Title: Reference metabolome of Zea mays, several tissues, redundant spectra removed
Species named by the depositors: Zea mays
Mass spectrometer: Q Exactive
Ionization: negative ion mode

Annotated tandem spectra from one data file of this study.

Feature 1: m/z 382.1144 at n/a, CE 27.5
strong (>30%): 158.061 [C10H8NO-] 202.051 [C11H8NO3- (loss of C6H12O6)] 382.115 [C17H20NO9- (precursor)]
medium (5-30%): 59.014 [C2H3O2-] 71.014 [C3H3O2-] 75.009 [C2H3O3-] 87.009 [C3H3O3-] 115.055 [C9H7-] 130.066 [C9H8N-] 132.045 [C8H6NO-] 220.061 [C11H10NO4- (loss of C6H10O5)] 249.061 [C9H13O8- (loss of C8H7NO)]
weak (<5%): 85.029 89.024 [C3H5O3-] 101.024 [C4H5O3-] 116.051 174.056 237.061 [C8H13O8- (loss of C9H7NO)]
Interpretation: C17H20NO9-; most likely C17H21NO9 as [M-H]-. No structure assigned. Confidence 1.00.
Chance of each structure for C17H21NO9 [M-H]-: O=C(O)C(Cc1c[nH]c2ccc(O)cc12)OC1OC(CO)C(O)C(O)C1O (in silico), p=0.09; O=C(O)C(CC1C(=O)Nc2ccccc21)OC1OC(CO)C(O)C(O)C1O (in silico), p=0.03; something else, p=0.88

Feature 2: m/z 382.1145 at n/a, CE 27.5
strong (>30%): 158.061 [C10H8NO-] 382.115 [C17H20NO9- (precursor)]
medium (5-30%): 59.014 [C2H3O2-] 71.014 [C3H3O2-] 75.009 [C2H3O3-] 87.009 [C3H3O3-] 89.024 [C3H5O3-] 115.055 [C9H7-] 130.066 [C9H8N-] 132.045 [C8H6NO-] 174.056 [C10H8NO2-] 202.051 [C11H8NO3- (loss of C6H12O6)] 220.062 [C11H10NO4- (loss of C6H10O5)] 237.061 [C8H13O8- (loss of C9H7NO)] 249.062 [C9H13O8- (loss of C8H7NO)]
weak (<5%): 85.029 101.024 116.050
Interpretation: C17H20NO9-; most likely C17H21NO9 as [M-H]-. No structure assigned. Confidence 1.00.
Chance of each structure for C17H21NO9 [M-H]-: O=C(O)C(Cc1c[nH]c2ccc(O)cc12)OC1OC(CO)C(O)C(O)C1O (in silico), p=0.09; O=C(O)C(CC1C(=O)Nc2ccccc21)OC1OC(CO)C(O)C(O)C1O (in silico), p=0.03; something else, p=0.88

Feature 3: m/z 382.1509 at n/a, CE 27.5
strong (>30%): 59.014 [C2H3O2-] 89.024 [C3H5O3-] 322.130 [C16H20NO6- (loss of C2H4O2)]
medium (5-30%): 61.988 71.014 [C3H3O2-] 85.029 [C4H5O2-] 101.024 [C4H5O3-] 113.024 [C5H5O3-] 119.035 [C4H7O4-]
weak (<5%): 83.014 [C4H3O2-] 160.077 [C10H10NO-]
Interpretation: Ion formula C18H24NO8-; adduct and structure open. Likely class: Indoles and derivatives. Confidence 0.99.

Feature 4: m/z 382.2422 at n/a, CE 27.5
strong (>30%): 304.265 [C20H34NO- (loss of CH2O2S)]
medium (5-30%): 59.014 [C2H3O2-] 382.242 [C21H36NO3S- (precursor)]
weak (<5%): 82.954 84.045 116.929 261.222 295.210 305.268
Interpretation: C21H36NO3S-; most likely C21H37NO3S as [M-H]-. No structure assigned. Likely class: Carboxylic acids and derivatives. Confidence 0.98.

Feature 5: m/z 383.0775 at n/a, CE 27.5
strong (>30%): 121.029 [C7H5O2-]
medium (5-30%): 191.035 [C10H7O4- (loss of C10H8O4)] 225.056 [C14H9O3- (loss of C6H6O5)] 295.061 [C17H11O5- (loss of C3H4O3)] 311.093 [C18H15O5- (loss of C2O3)] 313.072 [C17H13O6- (loss of C3H2O2)] 339.087 [C19H15O6- (loss of CO2)] 383.077 [C20H15O8- (precursor)]
weak (<5%): 147.045 181.066 [C13H9O-] 251.072
Interpretation: C20H15O8-; most likely C20H16O8 as [M-H]-. No structure assigned. Confidence 0.96.
Chance of each structure for C20H16O8 [M-H]-: O=C1OCCOC(=O)c2ccc(cc2)C(=O)OCCOC(=O)c2ccc1cc2, p=0.34; O=C1OCCOC(=O)c2ccccc2C(=O)OCCOC(=O)c2ccccc21, p=0.15; O=C1OCCOC(=O)c2cccc(c2)C(=O)OCCOC(=O)c2cccc1c2, p=0.09; something else, p=0.42

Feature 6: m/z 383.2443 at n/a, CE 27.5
strong (>30%): 59.014 [C2H3O2-] 297.244 [C18H33O3- (loss of C3H2O3)] 339.254 [C20H35O4- (loss of CO2)]
medium (5-30%): 279.233 [C18H31O2- (loss of C3H4O4)]
Interpretation: C21H35O6-; most likely C21H36O6 as [M-H]-. No structure assigned. Confidence 0.97.

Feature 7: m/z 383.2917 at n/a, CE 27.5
strong (>30%): 127.051 [C5H7N2O2-] 145.062 [C5H9N2O3-] 254.249 [C16H32NO- (loss of C5H7NO3)] 321.291 [C20H37N2O- (loss of CH2O3)] 383.292 [C21H39N2O4- (precursor)]
medium (5-30%): 84.045 [C4H6NO-] 87.009 [C3H3O3-] 101.072 [C4H9N2O-] 109.041 [C5H5N2O-] 128.035 [C5H6NO3-] 365.282 [C21H37N2O3- (loss of H2O)]
weak (<5%): 58.030 [C2H4NO-] 59.014 [C2H3O2-] 83.061 [C4H7N2-] 125.036 [C5H5N2O2-] 237.222 [C16H29O- (loss of C5H10N2O3)] 298.239 [C17H32NO3- (loss of C4H7NO)] 339.301 [C20H39N2O2- (loss of CO2)]
Interpretation: Ion formula C21H39N2O4-; adduct and structure open. Likely class: Carboxylic acids and derivatives. Confidence 1.00.

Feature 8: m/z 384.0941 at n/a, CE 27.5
strong (>30%): 160.040 [C9H6NO2-] 162.020 222.041 [C10H8NO5- (loss of C6H10O5)]
medium (5-30%): 91.019 134.025 [C7H4NO2-] 134.061 [C8H8NO-] 150.056 [C8H8NO2-] 176.035 [C9H6NO3-] 178.051 [C9H8NO3-] 384.094 [C16H18NO10- (precursor)]
weak (<5%): 61.988 108.045 132.045 [C8H6NO-] 324.072 [C14H14NO8- (loss of C2H4O2)]
Interpretation: C16H18NO10-; most likely C16H19NO10 as [M-H]-. No structure assigned. Confidence 0.96.
Chance of each structure for C16H19NO10 [M-H]-: Zeanoside C, O=C(O)CC1(O)C(=O)Nc2c(OC3OC(CO)C(O)C(O)C3O)cccc21, p=0.24; O=C(O)CC1(O)C(=O)Nc2ccc(OC3OC(CO)C(O)C(O)C3O)cc21, p=0.09; something else, p=0.67

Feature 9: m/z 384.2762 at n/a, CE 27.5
strong (>30%): 102.056 [C4H8NO2-] 128.035 [C5H6NO3-] 255.233 [C16H31O2- (loss of C5H7NO3)] 384.276 [C21H38NO5- (precursor)]
medium (5-30%): 59.014 [C2H3O2-] 84.045 [C4H6NO-] 146.046 [C5H8NO4-] 254.249 [C16H32NO- (loss of C5H6O4)] 296.296 [C19H38NO- (loss of C2O4)] 340.286 [C20H38NO3- (loss of CO2)] 366.265 [C21H36NO4- (loss of H2O)]
weak (<5%): 82.030 237.222 294.280 [C19H36NO- (loss of C2H2O4)] 322.274 [C20H36NO2- (loss of CH2O3)]
Interpretation: Ion formula C21H38NO5-; adduct and structure open. Confidence 1.00.

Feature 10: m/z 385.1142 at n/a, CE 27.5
strong (>30%): 59.014 [C2H3O2-] 175.004 190.027 [C10H6O4-•] 205.051 [C11H9O4- (loss of C6H12O6)] 223.062 [C11H11O5- (loss of C6H10O5)] 325.093 [C15H17O8- (loss of C2H4O2)]
medium (5-30%): 61.988 71.014 [C3H3O2-] 89.025 [C3H5O3-] 135.045 [C8H7O2-] 149.024 [C8H5O3-] 161.024 [C9H5O3-] 164.048 [C9H8O3-•] 206.058 [C11H10O4-•] 221.082 [C12H13O4- (loss of C5H8O6)] 265.072 [C13H13O6- (loss of C4H8O4)] 295.083 [C14H15O7- (loss of C3H6O3)] 385.113 [C17H21O10- (precursor)]
Interpretation: Ion formula C17H21O10-; adduct and structure open. Likely class: Cinnamic acids and derivatives. Confidence 1.00.

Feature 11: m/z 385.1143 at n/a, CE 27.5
strong (>30%): 59.014 [C2H3O2-] 71.014 [C3H3O2-] 85.030 [C4H5O2-] 91.055 [C7H7-] 113.024 [C5H5O3-] 249.062 [C9H13O8- (loss of C8H8O2)] 267.072 [C9H15O9- (loss of C8H6O)] 385.114 [C17H21O10- (precursor)]
medium (5-30%): 57.035 [C3H5O-] 72.993 [C2HO3-] 75.009 [C2H3O3-] 87.009 [C3H3O3-] 89.024 [C3H5O3-] 95.014 [C5H3O2-] 99.009 [C4H3O3-] 117.019 [C4H5O4-] 117.035 [C8H5O-] 135.045 [C8H7O2-]
Interpretation: C17H21O10-; most likely C17H22O10 as [M-H]-. No structure assigned. Likely class: Organooxygen compounds. Confidence 1.00.
Chance of each structure for C17H22O10 [M-H]-: O=C(Cc1ccccc1)OCC(O)COC1OC(C(=O)O)C(O)C(O)C1O (in silico), p=0.12; O=C(Cc1ccccc1)OCC(CO)OC1OC(C(=O)O)C(O)C(O)C1O (in silico), p=0.03; something else, p=0.85

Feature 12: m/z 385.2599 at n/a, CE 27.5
strong (>30%): 311.223 [C18H31O4- (loss of C3H6O2)]
medium (5-30%): 293.212 [C18H29O3- (loss of C3H8O3)]
weak (<5%): 75.009 125.097 [C8H13O-] 155.144 171.103 200.105 249.223 312.226 385.260 [C21H37O6- (precursor)]
Interpretation: Ion formula C21H37O6-; adduct and structure open. Likely class: Fatty Acyls. Confidence 1.00.

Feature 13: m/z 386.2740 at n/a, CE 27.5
strong (>30%): 148.044 [C5H10NO2S-] 386.274 [C21H40NO3S- (precursor)]
medium (5-30%): 280.265 [C18H34NO- (loss of C3H6O2S)] 294.280 [C19H36NO- (loss of C2H4O2S)] 338.270 [C20H36NO3- (loss of CH4S)]
weak (<5%): 100.040 [C4H6NO2-] 237.223 [C16H29O- (loss of C5H11NO2S)] 253.254 308.258 342.283
Interpretation: Met-C16:0, CCCCCCCCCCCCCCCC(=O)NC(CCSC)C(=O)O or a close isomer (C21H41NO3S, [M-H]-). Likely class: Carboxylic acids and derivatives. Confidence 0.92.
Chance of each structure for C21H41NO3S [M-H]-: Met-C16:0, CCCCCCCCCCCCCCCC(=O)NC(CCSC)C(=O)O, p=0.92; something else, p=0.08

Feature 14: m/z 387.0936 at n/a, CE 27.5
strong (>30%): 59.014 [C2H3O2-] 93.034 [C6H5O-] 137.024 [C7H5O3-] 249.062 [C9H13O8- (loss of C7H6O3)] 267.072 387.093 [C16H19O11- (precursor)]
medium (5-30%): 61.988 71.014 [C3H3O2-] 75.009 [C2H3O3-] 85.029 [C4H5O2-] 87.009 [C3H3O3-] 89.024 [C3H5O3-] 99.009 [C4H3O3-] 113.024 [C5H5O3-] 146.061 190.051 211.062 352.104
Interpretation: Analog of 6-(3-benzoyloxy-2-hydroxypropoxy)-3,4,5-trihydroxyoxane-2-carboxylic acid (O=C(OCC(O)COC1OC(C(=O)O)C(O)C(O)C1O)c1ccccc1); mass difference +15.9949, +O. That gives C16H20O11 ([M-H]-). The scaffold is a hypothesis.

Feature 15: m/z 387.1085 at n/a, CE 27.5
strong (>30%): 119.050 [C8H7O-] 163.040 [C9H7O3-] 387.108 [C20H19O8- (precursor)]
medium (5-30%): 117.035 [C8H5O-] 145.029 [C9H5O2-] 165.019 [C8H5O4-] 178.027 193.014 [C9H5O5- (loss of C11H14O3)] 208.038 [C10H8O5-•] 211.061 [C10H11O5- (loss of C10H8O3)] 223.061 [C11H11O5- (loss of C9H8O3)] 241.072 [C11H13O6- (loss of C9H6O2)]
weak (<5%): 59.014 123.008 138.032 139.040 180.043 193.050
Interpretation: Ion formula C20H19O8-; adduct and structure open. Confidence 1.00.

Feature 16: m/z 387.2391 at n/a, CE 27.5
strong (>30%): 75.009 [C2H3O3-]
medium (5-30%): 311.223 [C18H31O4- (loss of C2H4O3)]
weak (<5%): 171.103
Interpretation: Ion formula C20H35O7-; adduct and structure open. Confidence 0.97.
Chance of each structure for C18H32O5 [M+CH3COO]-: auxin a, CCC(C)C1C=C(C(O)CC(O)C(O)C(=O)O)C(C(C)CC)C1, p=0.12; something else, p=0.88

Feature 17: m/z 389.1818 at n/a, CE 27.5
strong (>30%): 59.014 [C2H3O2-] 71.014 [C3H3O2-] 89.024 [C3H5O3-] 389.182 [C18H29O9- (precursor)]
medium (5-30%): 85.030 [C4H5O2-] 101.024 [C4H5O3-] 113.024 [C5H5O3-] 119.035 [C4H7O4-] 209.119 [C12H17O3- (loss of C6H12O6)]
weak (<5%): 72.993 83.014 [C4H3O2-] 95.014 [C5H3O2-] 121.029 165.129 [C11H17O-] 179.056
Interpretation: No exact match. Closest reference: 12:4+3O fatty acyl hexoside, O=C(O)CC1CCC(=O)C1CC=CCCOC1OC(CO)C(O)C(O)C1O ([M-H]- 387.1661), shifted by +2.0157 (+H2). Likely C18H30O9, observed as [M-H]-.

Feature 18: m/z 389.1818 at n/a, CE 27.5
strong (>30%): 59.014 [C2H3O2-] 389.182 [C18H29O9- (precursor)]
medium (5-30%): 71.014 [C3H3O2-] 85.029 [C4H5O2-] 89.024 [C3H5O3-] 101.024 [C4H5O3-] 113.024 [C5H5O3-] 119.035 [C4H7O4-] 209.118 [C12H17O3- (loss of C6H12O6)]
weak (<5%): 147.118 [C11H15-] 191.108
Interpretation: Ion formula C18H29O9-; adduct and structure open. Likely class: Fatty Acyls. Confidence 1.00.

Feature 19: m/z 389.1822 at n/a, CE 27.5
strong (>30%): 59.014 [C2H3O2-] 61.988 71.014 [C3H3O2-] 89.024 [C3H5O3-] 209.118 [C12H17O3- (loss of C6H12O6)] 389.182 [C18H29O9- (precursor)]
medium (5-30%): 85.029 [C4H5O2-] 101.024 [C4H5O3-] 113.024 [C5H5O3-] 119.035 [C4H7O4-] 121.030 [C7H5O2-] 162.056 206.046
weak (<5%): 119.050 [C8H7O-] 145.029 160.040 188.035 227.129
Interpretation: Ion formula C18H29O9-; adduct and structure open. Likely class: Fatty Acyls. Confidence 1.00.

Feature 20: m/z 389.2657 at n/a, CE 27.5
strong (>30%): 61.988
medium (5-30%): 227.202 [C14H27O2- (loss of C5H10N2O4)]
weak (<5%): 59.014 101.024
Interpretation: Ion formula probably C19H37N2O6-. Confidence 0.88.

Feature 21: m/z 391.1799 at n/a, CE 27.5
strong (>30%): 96.960 [HO4S-] 391.180 [C18H31O7S- (precursor)]
medium (5-30%): 59.014 [C2H3O2-] 61.988 79.957 293.213 [C18H29O3- (loss of H2O4S)] 311.224
weak (<5%): 80.965 [HO3S-] 95.952 171.104
Interpretation: Ion formula C18H31O7S-; adduct and structure open. Confidence 1.00.

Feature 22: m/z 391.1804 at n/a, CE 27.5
strong (>30%): 61.988 79.957 96.960 [HO4S-] 391.180 [C18H31O7S- (precursor)]
medium (5-30%): 59.014 [C2H3O2-] 175.088 311.224
weak (<5%): 78.959 80.965 [HO3S-] 92.051 95.952 171.103 [C9H15O3-] 185.118 [C10H17O3-] 193.054 [C7H13O4S- (loss of C11H18O3)] 211.134 293.214
Interpretation: Ion formula C18H31O7S-; adduct and structure open. Confidence 1.00.

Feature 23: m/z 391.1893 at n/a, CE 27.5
strong (>30%): 78.959 [O3P-] 391.189 [C18H32O7P- (precursor)]
medium (5-30%): 59.014 [C2H3O2-] 96.969 [H2O4P-]
weak (<5%): 61.988
Interpretation: Ion formula probably C18H32O7P-. Confidence 0.67.

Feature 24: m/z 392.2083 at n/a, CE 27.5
strong (>30%): 130.087 [C6H12NO2-] 392.208 [C21H30NO6- (precursor)]
medium (5-30%): 61.988 119.050 [C8H7O-] 139.076 [C8H11O2-] 166.124 [C10H16NO-] 210.114 [C11H16NO3- (loss of C10H14O3)] 252.124 [C13H18NO4- (loss of C8H12O2)]
weak (<5%): 59.014 71.014 79.957 99.045 137.062 181.088 198.114 273.124 302.213 374.198
Interpretation: Ion formula probably C21H30NO6-. Confidence 0.74.
Chance of each structure for C21H31NO6 [M-H]-: pulchellamine G, C=C1CC(O)C2C(CNC(C(=O)O)C(C)CC)C(=O)OC2C2C(=C)C(O)CC12, p=0.13; something else, p=0.87

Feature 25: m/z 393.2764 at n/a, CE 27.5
strong (>30%): 58.030 [C2H4NO-] 70.030 [C3H4NO-] 96.009 [C4H2NO2-] 114.020 [C4H4NO3-] 375.265 [C22H35N2O3- (loss of H2O)] 393.276 [C22H37N2O4- (precursor)]
medium (5-30%): 87.056 [C3H7N2O-] 99.926 113.036 [C4H5N2O2-] 131.046 [C4H7N2O3-] 278.249 [C18H32NO- (loss of C4H5NO3)]
weak (<5%): 71.025 [C2H3N2O-] 95.025 [C4H3N2O-] 116.929 304.265 331.275 349.286 [C21H37N2O2- (loss of CO2)]
Interpretation: C22H37N2O4-; most likely C22H38N2O4 as [M-H]-. No structure assigned. Likely class: Carboxylic acids and derivatives. Confidence 1.00.

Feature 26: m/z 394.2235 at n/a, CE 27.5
strong (>30%): 130.087 [C6H12NO2-] 394.224 [C21H32NO6- (precursor)]
medium (5-30%): 111.082 [C7H11O-] 147.082 [C10H11O-] 154.124 [C9H16NO-] 165.092 [C10H13O2-]
weak (<5%): 59.014 71.014 [C3H3O2-] 71.050 83.050 111.045 [C6H7O2-] 113.061 [C6H9O2-] 123.082 [C8H11O-] 166.123 198.113 [C10H16NO3- (loss of C11H16O3)] 201.129 210.114 [C11H16NO3- (loss of C10H16O3)] 260.166
Interpretation: Ion formula probably C21H32NO6-. Confidence 0.74.

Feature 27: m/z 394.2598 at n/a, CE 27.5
strong (>30%): 88.040 [C3H6NO2-] 394.260 [C22H36NO5- (precursor)]
medium (5-30%): 58.030 [C2H4NO-] 71.014 [C3H3O2-] 115.004 [C4H3O4-] 278.249 [C18H32NO- (loss of C4H4O4)] 279.233 [C18H31O2- (loss of C4H5NO3)] 350.271
weak (<5%): 59.014 96.993 [C4HO3-] 114.020 132.030 [C4H6NO4-]
Interpretation: C22H36NO5-; most likely C22H37NO5 as [M-H]-. No structure assigned. Confidence 0.99.

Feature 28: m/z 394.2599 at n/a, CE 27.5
strong (>30%): 61.988 302.249 [C20H32NO- (loss of C2H4O4)]
medium (5-30%): 56.978 59.014 [C2H3O2-] 74.025 [C2H4NO2-] 349.337 366.889
Interpretation: Ion formula C22H36NO5-; adduct and structure open. Confidence 0.95.

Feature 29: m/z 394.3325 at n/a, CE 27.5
strong (>30%): 130.087 [C6H12NO2-] 394.333 [C24H44NO3- (precursor)]
Interpretation: C24H44NO3-; most likely C24H45NO3 as [M-H]-. No structure assigned. Likely class: Carboxylic acids and derivatives. Confidence 0.99.
